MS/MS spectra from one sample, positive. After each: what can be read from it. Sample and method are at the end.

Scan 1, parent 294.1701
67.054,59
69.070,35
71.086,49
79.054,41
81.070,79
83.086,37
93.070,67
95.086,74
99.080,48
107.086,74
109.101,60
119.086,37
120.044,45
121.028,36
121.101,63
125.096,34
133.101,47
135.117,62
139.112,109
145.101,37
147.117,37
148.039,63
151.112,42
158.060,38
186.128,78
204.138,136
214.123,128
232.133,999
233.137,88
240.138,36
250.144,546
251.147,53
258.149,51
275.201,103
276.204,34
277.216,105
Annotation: Ion formula C16H24NO4+; adduct and structure open. tR 317 s.
Annotated peaks: 258.149: C16H20NO2+ (loss of 2 H2O) | 250.144: C14H20NO3+ (loss of C2H4O) | 232.133: C14H18NO2+ (loss of C2H6O2) | 214.123: C14H16NO+ (loss of C2H8O3) | 204.138: C13H18NO+ (loss of C3H6O3) | 186.128: C13H16N+ | 151.112: C10H15O+ | 148.039: C8H6NO2+ | 139.112: C9H15O+ | 135.117: C10H15+ | 120.044: C7H6NO+ | 109.101: C8H13+ | 107.086: C8H11+ | 99.080: C6H11O+ | 95.086: C7H11+ | 93.070: C7H9+ | 81.070: C6H9+ | 79.054: C6H7+ | 71.086: C5H11+ | 67.054: C5H7+

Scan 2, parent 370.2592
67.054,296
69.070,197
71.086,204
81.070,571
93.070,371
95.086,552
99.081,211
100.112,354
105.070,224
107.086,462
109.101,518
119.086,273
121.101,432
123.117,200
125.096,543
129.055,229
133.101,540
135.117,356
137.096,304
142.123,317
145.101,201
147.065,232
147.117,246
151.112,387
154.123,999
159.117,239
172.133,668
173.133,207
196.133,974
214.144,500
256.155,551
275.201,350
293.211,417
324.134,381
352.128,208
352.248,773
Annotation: Ion formula C20H36NO5+; adduct and structure open. tR 317 s.
Annotated peaks: 352.248: C20H34NO4+ (loss of H2O) | 293.211: C18H29O3+ (loss of C2H7NO2) | 275.201: C18H27O2+ (loss of C2H9NO3) | 256.155: C13H22NO4+ | 214.144: C11H20NO3+ | 196.133: C11H18NO2+ | 173.133: C13H17+ | 172.133: C9H18NO2+ | 159.117: C12H15+ | 154.123: C9H16NO+ | 151.112: C10H15O+ | 147.117: C11H15+ | 147.065: C6H11O4+ | 145.101: C11H13+ | 137.096: C9H13O+ | 135.117: C10H15+ | 129.055: C6H9O3+ | 125.096: C8H13O+ | 119.086: C9H11+ | 109.101: C8H13+ | 107.086: C8H11+ | 105.070: C8H9+ | 99.081: C6H11O+ | 95.086: C7H11+ | 93.070: C7H9+ | 81.070: C6H9+ | 71.086: C5H11+ | 69.070: C5H9+ | 67.054: C5H7+

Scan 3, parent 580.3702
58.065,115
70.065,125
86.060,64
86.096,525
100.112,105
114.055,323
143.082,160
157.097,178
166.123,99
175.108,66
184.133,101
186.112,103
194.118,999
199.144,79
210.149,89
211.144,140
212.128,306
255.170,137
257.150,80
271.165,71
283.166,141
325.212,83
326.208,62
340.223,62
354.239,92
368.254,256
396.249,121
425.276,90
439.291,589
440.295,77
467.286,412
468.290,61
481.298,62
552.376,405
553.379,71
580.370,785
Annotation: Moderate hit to destruxin B2, C1(CC(C)C)OC(=O)CCNC(=O)C(C)N(C)C(=O)C(C(C)C)N(C)C(=O)C(C(C)C)NC(=O)C2CCCN2C1=O; C29H49N5O7 as [M+H]+. The formula is firmer than the structure. tR 318 s.
Annotated peaks: 580.370: C29H50N5O7+ (precursor) | 467.286: C23H39N4O6+ | 439.291: C22H39N4O5+ | 368.254: C19H34N3O4+ | 354.239: C18H32N3O4+ | 340.223: C17H30N3O4+ | 283.166: C14H23N2O4+ | 271.165: C13H23N2O4+ | 255.170: C13H23N2O3+ | 212.128: C11H18NO3+ | 211.144: C11H19N2O2+ | 199.144: C10H19N2O2+ | 194.118: C11H16NO2+ | 186.112: C9H16NO3+ | 175.108: C7H15N2O3+ | 157.097: C7H13N2O2+ | 114.055: C5H8NO2+ | 86.096: C5H12N+ | 86.060: C4H8NO+ | 70.065: C4H8N+ | 58.065: C3H8N+

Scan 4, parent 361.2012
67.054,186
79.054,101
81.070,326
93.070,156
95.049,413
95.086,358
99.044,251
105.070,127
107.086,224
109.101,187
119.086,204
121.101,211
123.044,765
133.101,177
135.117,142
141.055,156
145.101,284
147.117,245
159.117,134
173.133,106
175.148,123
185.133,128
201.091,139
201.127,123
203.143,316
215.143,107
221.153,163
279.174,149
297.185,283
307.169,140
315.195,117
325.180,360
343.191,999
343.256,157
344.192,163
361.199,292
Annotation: Ion formula C21H29O5+; adduct and structure open. Likely class: Prenol lipids. tR 319 s.
Annotated peaks: 361.199: C21H29O5+ (precursor) | 343.191: C21H27O4+ (loss of H2O) | 325.180: C21H25O3+ (loss of 2 H2O) | 315.195: C20H27O3+ (loss of CH2O2) | 307.169: C21H23O2+ (loss of 3 H2O) | 297.185: C20H25O2+ (loss of CH2O2 + H2O) | 279.174: C20H23O+ (loss of CH6O4) | 221.153: C14H21O2+ | 215.143: C15H19O+ | 203.143: C14H19O+ | 201.127: C14H17O+ | 201.091: C13H13O2+ | 185.133: C14H17+ | 175.148: C13H19+ | 173.133: C13H17+ | 159.117: C12H15+ | 147.117: C11H15+ | 145.101: C11H13+ | 141.055: C7H9O3+ | 135.117: C10H15+ | 123.044: C7H7O2+ | 119.086: C9H11+ | 109.101: C8H13+ | 107.086: C8H11+ | 105.070: C8H9+ | 99.044: C5H7O2+ | 95.086: C7H11+ | 95.049: C6H7O+ | 93.070: C7H9+ | 81.070: C6H9+ | 79.054: C6H7+ | 67.054: C5H7+

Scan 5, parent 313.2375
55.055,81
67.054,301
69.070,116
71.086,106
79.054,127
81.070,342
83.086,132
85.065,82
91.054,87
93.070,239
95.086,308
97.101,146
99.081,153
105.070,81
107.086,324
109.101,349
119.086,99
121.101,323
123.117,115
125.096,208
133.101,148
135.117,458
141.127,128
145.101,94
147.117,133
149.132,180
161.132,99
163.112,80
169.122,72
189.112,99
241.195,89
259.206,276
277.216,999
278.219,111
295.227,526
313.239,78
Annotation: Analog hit: FA 18:2;O3 | [M+H-H2O]+ | delta +2.0157 | +H2. That gives C18H33O4+. Likely change: two more hydrogens (a reduced form). The link is tentative. tR 319 s.
Annotated peaks: 313.239: C18H33O4+ (precursor) | 295.227: C18H31O3+ (loss of H2O) | 277.216: C18H29O2+ (loss of 2 H2O) | 259.206: C18H27O+ (loss of 3 H2O) | 241.195: C18H25+ (loss of H8O4) | 163.112: C11H15O+ | 161.132: C12H17+ | 149.132: C11H17+ | 147.117: C11H15+ | 145.101: C11H13+ | 135.117: C10H15+ | 125.096: C8H13O+ | 119.086: C9H11+ | 109.101: C8H13+ | 107.086: C8H11+ | 105.070: C8H9+ | 99.081: C6H11O+ | 97.101: C7H13+ | 95.086: C7H11+ | 93.070: C7H9+ | 91.054: C7H7+ | 85.065: C5H9O+ | 83.086: C6H11+ | 81.070: C6H9+ | 79.054: C6H7+ | 71.086: C5H11+ | 69.070: C5H9+ | 67.054: C5H7+ | 55.055: C4H7+

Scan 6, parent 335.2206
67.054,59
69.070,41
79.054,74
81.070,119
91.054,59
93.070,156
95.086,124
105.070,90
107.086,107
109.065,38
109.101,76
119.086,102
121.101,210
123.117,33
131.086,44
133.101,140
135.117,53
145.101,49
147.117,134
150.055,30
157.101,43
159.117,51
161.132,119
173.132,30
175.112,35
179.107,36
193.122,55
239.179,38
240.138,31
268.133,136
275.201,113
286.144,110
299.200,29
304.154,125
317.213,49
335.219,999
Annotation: No confident match or formula. tR 320 s.

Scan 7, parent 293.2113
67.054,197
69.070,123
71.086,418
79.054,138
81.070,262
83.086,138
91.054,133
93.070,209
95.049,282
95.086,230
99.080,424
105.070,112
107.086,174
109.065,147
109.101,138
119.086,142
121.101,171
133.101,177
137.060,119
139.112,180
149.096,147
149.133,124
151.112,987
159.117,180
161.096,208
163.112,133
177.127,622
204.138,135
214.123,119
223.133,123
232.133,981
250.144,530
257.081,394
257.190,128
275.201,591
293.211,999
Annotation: Ion formula C18H29O3+; adduct and structure open. May be an in-source fragment of scan 2. tR 321 s.
Annotated peaks: 293.211: C18H29O3+ (precursor) | 275.201: C18H27O2+ (loss of H2O) | 257.190: C18H25O+ (loss of 2 H2O) | 223.133: C13H19O3+ (loss of C5H10) | 177.127: C12H17O+ | 163.112: C11H15O+ | 161.096: C11H13O+ | 159.117: C12H15+ | 151.112: C10H15O+ | 149.133: C11H17+ | 149.096: C10H13O+ | 139.112: C9H15O+ | 137.060: C8H9O2+ | 119.086: C9H11+ | 109.101: C8H13+ | 109.065: C7H9O+ | 107.086: C8H11+ | 105.070: C8H9+ | 99.080: C6H11O+ | 95.086: C7H11+ | 95.049: C6H7O+ | 93.070: C7H9+ | 91.054: C7H7+ | 83.086: C6H11+ | 81.070: C6H9+ | 79.054: C6H7+ | 71.086: C5H11+ | 69.070: C5H9+ | 67.054: C5H7+

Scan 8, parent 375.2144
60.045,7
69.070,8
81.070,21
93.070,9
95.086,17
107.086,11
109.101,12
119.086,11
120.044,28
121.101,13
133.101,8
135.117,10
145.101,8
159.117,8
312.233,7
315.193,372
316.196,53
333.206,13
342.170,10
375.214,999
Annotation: C20H32NaO5+; most likely C20H32O5 as [M+Na]+. No structure assigned. tR 322 s.
Annotated peaks: 375.214: C20H32NaO5+ (precursor) | 315.193: C18H28NaO3+ (loss of C2H4O2) | 95.086: C7H11+ | 81.070: C6H9+

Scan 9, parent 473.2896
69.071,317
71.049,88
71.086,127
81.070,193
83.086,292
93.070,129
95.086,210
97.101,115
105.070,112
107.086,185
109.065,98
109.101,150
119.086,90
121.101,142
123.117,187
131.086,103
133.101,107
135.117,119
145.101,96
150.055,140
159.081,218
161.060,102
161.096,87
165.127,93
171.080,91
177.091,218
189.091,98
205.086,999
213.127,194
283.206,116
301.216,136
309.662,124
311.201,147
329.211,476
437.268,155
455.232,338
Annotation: Ion formula C28H41O6+; adduct and structure open. tR 322 s.
Annotated peaks: 437.268: C28H37O4+ (loss of 2 H2O) | 329.211: C21H29O3+ | 311.201: C21H27O2+ | 301.216: C20H29O2+ | 283.206: C20H27O+ | 213.127: C15H17O+ | 205.086: C12H13O3+ | 189.091: C12H13O2+ | 177.091: C11H13O2+ | 171.080: C12H11O+ | 165.127: C11H17O+ | 161.096: C11H13O+ | 161.060: C10H9O2+ | 159.081: C11H11O+ | 145.101: C11H13+ | 135.117: C10H15+ | 131.086: C10H11+ | 119.086: C9H11+ | 109.101: C8H13+ | 109.065: C7H9O+ | 107.086: C8H11+ | 105.070: C8H9+ | 97.101: C7H13+ | 95.086: C7H11+ | 93.070: C7H9+ | 83.086: C6H11+ | 81.070: C6H9+ | 71.086: C5H11+ | 71.049: C4H7O+ | 69.071: C5H9+

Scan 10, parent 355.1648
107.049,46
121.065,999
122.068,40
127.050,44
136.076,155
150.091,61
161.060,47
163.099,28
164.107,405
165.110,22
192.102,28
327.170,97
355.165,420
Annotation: C20H23N2O4+; most likely C20H22N2O4 as [M+H]+. No structure assigned. tR 323 s.
Annotated peaks: 355.165: C20H23N2O4+ (precursor) | 327.170: C19H23N2O3+ (loss of CO) | 164.107: C10H14NO+ | 161.060: C10H9O2+ | 150.091: C9H12NO+ | 136.076: C8H10NO+ | 127.050: C5H7N2O2+ | 121.065: C8H9O+ | 107.049: C7H7O+
Chance of each structure for C20H22N2O4 [M+H]+: COc1ccc(CC2C(=O)NC(Cc3ccc(O)cc3)C(=O)N2C)cc1 (in silico) (22%) | other (78%)

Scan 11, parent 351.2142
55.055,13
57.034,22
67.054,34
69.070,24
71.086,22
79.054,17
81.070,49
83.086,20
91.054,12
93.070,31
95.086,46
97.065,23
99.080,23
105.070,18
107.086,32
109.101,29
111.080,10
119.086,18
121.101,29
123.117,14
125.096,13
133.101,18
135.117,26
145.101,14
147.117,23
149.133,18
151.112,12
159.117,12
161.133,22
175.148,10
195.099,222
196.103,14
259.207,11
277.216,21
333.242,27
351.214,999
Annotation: C18H32NaO5+; most likely C18H32O5 as [M+Na]+. No structure assigned. Likely class: Fatty Acyls. tR 323 s.
Annotated peaks: 351.214: C18H32NaO5+ (precursor) | 277.216: C18H29O2+ (loss of H3NaO3) | 259.207: C18H27O+ (loss of H5NaO4) | 195.099: C9H16NaO3+ | 175.148: C13H19+ | 161.133: C12H17+ | 159.117: C12H15+ | 151.112: C10H15O+ | 149.133: C11H17+ | 147.117: C11H15+ | 145.101: C11H13+ | 135.117: C10H15+ | 125.096: C8H13O+ | 119.086: C9H11+ | 111.080: C7H11O+ | 109.101: C8H13+ | 107.086: C8H11+ | 105.070: C8H9+ | 99.080: C6H11O+ | 97.065: C6H9O+ | 95.086: C7H11+ | 93.070: C7H9+ | 91.054: C7H7+ | 83.086: C6H11+ | 81.070: C6H9+ | 79.054: C6H7+ | 71.086: C5H11+ | 69.070: C5H9+ | 67.054: C5H7+ | 57.034: C3H5O+ | 55.055: C4H7+

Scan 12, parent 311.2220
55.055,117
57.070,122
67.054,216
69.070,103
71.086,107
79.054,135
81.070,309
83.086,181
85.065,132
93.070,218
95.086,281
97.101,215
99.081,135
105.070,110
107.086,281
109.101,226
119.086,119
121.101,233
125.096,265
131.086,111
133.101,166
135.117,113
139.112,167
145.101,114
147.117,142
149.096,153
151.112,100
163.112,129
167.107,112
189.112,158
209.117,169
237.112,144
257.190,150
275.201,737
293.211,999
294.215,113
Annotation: Ion formula C18H31O4+; adduct and structure open. Likely class: Fatty Acyls. tR 323 s.
Annotated peaks: 293.211: C18H29O3+ (loss of H2O) | 275.201: C18H27O2+ (loss of 2 H2O) | 257.190: C18H25O+ (loss of 3 H2O) | 209.117: C12H17O3+ | 189.112: C9H17O4+ | 167.107: C10H15O2+ | 163.112: C11H15O+ | 151.112: C10H15O+ | 149.096: C10H13O+ | 147.117: C11H15+ | 145.101: C11H13+ | 139.112: C9H15O+ | 135.117: C10H15+ | 131.086: C10H11+ | 125.096: C8H13O+ | 119.086: C9H11+ | 109.101: C8H13+ | 107.086: C8H11+ | 105.070: C8H9+ | 99.081: C6H11O+ | 97.101: C7H13+ | 95.086: C7H11+ | 93.070: C7H9+ | 85.065: C5H9O+ | 83.086: C6H11+ | 81.070: C6H9+ | 79.054: C6H7+ | 71.086: C5H11+ | 69.070: C5H9+ | 67.054: C5H7+ | 57.070: C4H9+ | 55.055: C4H7+

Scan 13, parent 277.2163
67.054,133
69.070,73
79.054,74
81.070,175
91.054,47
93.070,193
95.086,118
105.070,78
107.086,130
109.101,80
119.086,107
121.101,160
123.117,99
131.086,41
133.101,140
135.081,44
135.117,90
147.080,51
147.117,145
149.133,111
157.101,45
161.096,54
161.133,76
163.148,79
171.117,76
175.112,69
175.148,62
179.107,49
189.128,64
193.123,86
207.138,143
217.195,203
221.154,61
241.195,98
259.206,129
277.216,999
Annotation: Ion formula C18H29O2+; adduct and structure open. Likely class: Fatty Acyls. tR 323 s.
Annotated peaks: 277.216: C18H29O2+ (precursor) | 259.206: C18H27O+ (loss of H2O) | 241.195: C18H25+ (loss of 2 H2O) | 221.154: C14H21O2+ (loss of C4H8) | 217.195: C16H25+ (loss of C2H4O2) | 207.138: C13H19O2+ (loss of C5H10) | 193.123: C12H17O2+ (loss of C6H12) | 189.128: C13H17O+ (loss of C5H12O) | 179.107: C11H15O2+ (loss of C7H14) | 175.148: C13H19+ | 175.112: C12H15O+ | 163.148: C12H19+ | 161.133: C12H17+ | 161.096: C11H13O+ | 149.133: C11H17+ | 147.117: C11H15+ | 147.080: C10H11O+ | 135.117: C10H15+ | 135.081: C9H11O+ | 131.086: C10H11+ | 119.086: C9H11+ | 109.101: C8H13+ | 107.086: C8H11+ | 105.070: C8H9+ | 95.086: C7H11+ | 93.070: C7H9+ | 91.054: C7H7+ | 81.070: C6H9+ | 79.054: C6H7+ | 69.070: C5H9+ | 67.054: C5H7+

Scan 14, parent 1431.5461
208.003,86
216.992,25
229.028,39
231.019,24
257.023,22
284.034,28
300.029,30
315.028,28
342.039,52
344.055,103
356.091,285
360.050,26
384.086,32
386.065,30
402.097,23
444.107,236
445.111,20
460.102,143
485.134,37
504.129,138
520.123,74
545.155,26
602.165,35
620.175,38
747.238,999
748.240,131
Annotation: Not annotated. tR 324 s.

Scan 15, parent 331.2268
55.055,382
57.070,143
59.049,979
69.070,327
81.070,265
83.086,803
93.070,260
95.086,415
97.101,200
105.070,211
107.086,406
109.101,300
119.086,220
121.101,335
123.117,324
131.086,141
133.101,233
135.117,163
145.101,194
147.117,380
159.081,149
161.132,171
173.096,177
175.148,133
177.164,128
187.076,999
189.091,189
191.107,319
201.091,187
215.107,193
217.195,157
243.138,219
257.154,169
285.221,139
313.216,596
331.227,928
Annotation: Ion formula C21H31O3+; adduct and structure open. tR 327 s.
Annotated peaks: 331.227: C21H31O3+ (precursor) | 313.216: C21H29O2+ (loss of H2O) | 285.221: C20H29O+ (loss of CH2O2) | 257.154: C17H21O2+ (loss of C4H10O) | 243.138: C16H19O2+ (loss of C5H12O) | 217.195: C16H25+ | 215.107: C14H15O2+ | 201.091: C13H13O2+ | 191.107: C12H15O2+ | 189.091: C12H13O2+ | 187.076: C12H11O2+ | 177.164: C13H21+ | 175.148: C13H19+ | 173.096: C12H13O+ | 161.132: C12H17+ | 159.081: C11H11O+ | 147.117: C11H15+ | 145.101: C11H13+ | 135.117: C10H15+ | 131.086: C10H11+ | 119.086: C9H11+ | 109.101: C8H13+ | 107.086: C8H11+ | 105.070: C8H9+ | 97.101: C7H13+ | 95.086: C7H11+ | 93.070: C7H9+ | 83.086: C6H11+ | 81.070: C6H9+ | 69.070: C5H9+ | 59.049: C3H7O+ | 57.070: C4H9+ | 55.055: C4H7+

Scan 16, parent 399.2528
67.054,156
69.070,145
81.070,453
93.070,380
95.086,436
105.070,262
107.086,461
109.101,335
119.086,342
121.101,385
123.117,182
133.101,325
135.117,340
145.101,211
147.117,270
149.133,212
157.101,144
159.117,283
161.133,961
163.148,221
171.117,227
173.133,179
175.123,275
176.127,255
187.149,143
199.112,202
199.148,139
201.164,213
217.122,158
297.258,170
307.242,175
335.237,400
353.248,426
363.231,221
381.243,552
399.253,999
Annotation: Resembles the [M+H-H2O]+ spectrum of terpestacin (CC1=CCC2(C)C(=O)C(O)=C(C(C)CO)C2CC=C(C)C(O)CCC(C)=CCC1, m/z 385.2737); the precursor differs by +O -H2. Ion formula C25H35O4+. Reads as CH2 oxidized to a carbonyl. The link is tentative. tR 328 s.
Annotated peaks: 399.253: C25H35O4+ (precursor) | 381.243: C25H33O3+ (loss of H2O) | 363.231: C25H31O2+ (loss of 2 H2O) | 217.122: C14H17O2+ | 201.164: C15H21+ | 199.112: C14H15O+ | 187.149: C14H19+ | 173.133: C13H17+ | 163.148: C12H19+ | 161.133: C12H17+ | 159.117: C12H15+ | 157.101: C12H13+ | 149.133: C11H17+ | 147.117: C11H15+ | 145.101: C11H13+ | 135.117: C10H15+ | 119.086: C9H11+ | 109.101: C8H13+ | 107.086: C8H11+ | 105.070: C8H9+ | 95.086: C7H11+ | 93.070: C7H9+ | 81.070: C6H9+

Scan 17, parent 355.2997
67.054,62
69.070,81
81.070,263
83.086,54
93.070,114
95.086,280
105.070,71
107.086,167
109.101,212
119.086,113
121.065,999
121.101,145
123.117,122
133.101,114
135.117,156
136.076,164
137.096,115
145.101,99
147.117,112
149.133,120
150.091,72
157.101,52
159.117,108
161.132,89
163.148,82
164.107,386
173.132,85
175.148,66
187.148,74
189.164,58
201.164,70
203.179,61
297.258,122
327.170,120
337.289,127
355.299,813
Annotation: Ion formula C25H39O+; adduct and structure open. tR 328 s.
Annotated peaks: 355.299: C25H39O+ (precursor) | 337.289: C25H37+ (loss of H2O) | 297.258: C22H33+ (loss of C3H6O) | 203.179: C15H23+ | 201.164: C15H21+ | 189.164: C14H21+ | 187.148: C14H19+ | 175.148: C13H19+ | 173.132: C13H17+ | 163.148: C12H19+ | 161.132: C12H17+ | 159.117: C12H15+ | 157.101: C12H13+ | 149.133: C11H17+ | 147.117: C11H15+ | 145.101: C11H13+ | 137.096: C9H13O+ | 135.117: C10H15+ | 121.065: C8H9O+ | 119.086: C9H11+ | 109.101: C8H13+ | 107.086: C8H11+ | 105.070: C8H9+ | 95.086: C7H11+ | 93.070: C7H9+ | 83.086: C6H11+ | 81.070: C6H9+ | 69.070: C5H9+ | 67.054: C5H7+

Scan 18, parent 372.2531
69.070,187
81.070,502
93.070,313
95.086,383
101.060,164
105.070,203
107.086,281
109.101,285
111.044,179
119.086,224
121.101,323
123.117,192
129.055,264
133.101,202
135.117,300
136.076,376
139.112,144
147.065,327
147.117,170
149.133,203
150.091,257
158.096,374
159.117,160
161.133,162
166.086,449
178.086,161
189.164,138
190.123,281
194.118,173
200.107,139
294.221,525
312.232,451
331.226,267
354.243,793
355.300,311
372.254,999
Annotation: Ion formula C23H34NO3+; adduct and structure open. tR 329 s.
Annotated peaks: 372.254: C23H34NO3+ (precursor) | 354.243: C23H32NO2+ (loss of H2O) | 331.226: C21H31O3+ (loss of C2H3N) | 312.232: C21H30NO+ (loss of C2H4O2) | 294.221: C21H28N+ (loss of C2H6O3) | 200.107: C13H14NO+ | 194.118: C11H16NO2+ | 190.123: C12H16NO+ | 189.164: C14H21+ | 178.086: C10H12NO2+ | 166.086: C9H12NO2+ | 161.133: C12H17+ | 159.117: C12H15+ | 158.096: C11H12N+ | 150.091: C9H12NO+ | 149.133: C11H17+ | 147.117: C11H15+ | 139.112: C9H15O+ | 136.076: C8H10NO+ | 135.117: C10H15+ | 129.055: C6H9O3+ | 119.086: C9H11+ | 111.044: C6H7O2+ | 109.101: C8H13+ | 107.086: C8H11+ | 105.070: C8H9+ | 101.060: C5H9O2+ | 95.086: C7H11+ | 93.070: C7H9+ | 81.070: C6H9+ | 69.070: C5H9+

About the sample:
Organism or sample type: Alternaria
MS platform: Q Exactive
Extract: ethyl acetate
Material: fungal culture extract
Time: 3 weeks
Method: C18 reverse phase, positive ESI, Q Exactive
Dataset: Chemical and Genetic Fungal Diversity
Accession: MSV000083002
